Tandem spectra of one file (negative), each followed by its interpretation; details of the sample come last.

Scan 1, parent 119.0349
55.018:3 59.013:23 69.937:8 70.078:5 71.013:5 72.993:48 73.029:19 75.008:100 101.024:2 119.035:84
The ion is C4H7O4-. Class: Organooxygen compounds.
Peak assignments: 59.013 = C2H3O2- | 71.013 = C3H3O2- | 72.993 = C2HO3- | 73.029 = C3H5O2- | 75.008 = C2H3O3- | 119.035 = precursor

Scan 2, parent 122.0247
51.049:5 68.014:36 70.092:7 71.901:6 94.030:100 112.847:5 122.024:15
Ion C6H4NO2-, likely [M-H]- of C6H5NO2; structure open.
Peak assignments: 68.014 = C3H2NO- | 94.030 = C5H4NO- | 122.024 = precursor

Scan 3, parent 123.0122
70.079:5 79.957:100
Ion C3H7O3S-, likely [M-H]- of C3H8O3S; structure open.
Candidates for C3H8O3S [M-H]-, with the chance of each: propane-1-sulfonic acid, CCCS(=O)(=O)O, p=0.30 | propane-2-sulphonic acid, CC(C)S(=O)(=O)O, p=0.11 | Ethyl methanesulfonate, CCOS(C)(=O)=O, p=0.07 | other, p=0.52

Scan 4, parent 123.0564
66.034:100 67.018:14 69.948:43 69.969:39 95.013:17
Ion C6H7N2O-, likely [M-H]- of C6H8N2O; structure open.
Peak assignments: 66.034 = C4H4N- | 67.018 = C4H3O-

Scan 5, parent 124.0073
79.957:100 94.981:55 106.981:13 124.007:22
Best structure, with high confidence: Taurine, NCCS(=O)(=O)O (C2H7NO3S, [M-H]-).
Peak assignments: 94.981 = CH3O3S- | 106.981 = C2H3O3S- | 124.007 = precursor
Candidates for C2H7NO3S [M-H]-, with the chance of each: Taurine, NCCS(=O)(=O)O, p=0.92 | other, p=0.08

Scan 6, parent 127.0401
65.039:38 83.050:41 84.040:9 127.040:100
The ion is C6H7O3-.
Peak assignments: 65.039 = C5H5- | 83.050 = C5H7O- | 127.040 = precursor

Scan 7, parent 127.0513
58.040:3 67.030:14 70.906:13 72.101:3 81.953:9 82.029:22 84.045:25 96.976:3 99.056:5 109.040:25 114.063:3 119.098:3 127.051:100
The ion is C5H7N2O2-.
Peak assignments: 67.030 = C3H3N2- | 82.029 = C4H4NO- | 84.045 = C4H6NO- | 99.056 = C4H7N2O- | 109.040 = C5H5N2O- | 127.051 = precursor

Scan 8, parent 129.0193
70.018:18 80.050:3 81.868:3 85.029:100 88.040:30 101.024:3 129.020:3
Ion C5H5O4-, likely [M-H]- of C5H6O4; structure open.
Peak assignments: 85.029 = C4H5O2- | 129.020 = precursor
Candidates for C5H6O4 [M-H]-, with the chance of each: Itaconic acid, C=C(CC(=O)O)C(=O)O, p=0.38 | O=C1CCC(C(=O)O)O1, p=0.07 | 3-hydroxy-4-oxopent-2-enoic acid, CC(=O)C(O)=CC(=O)O, p=0.07 | other, p=0.48
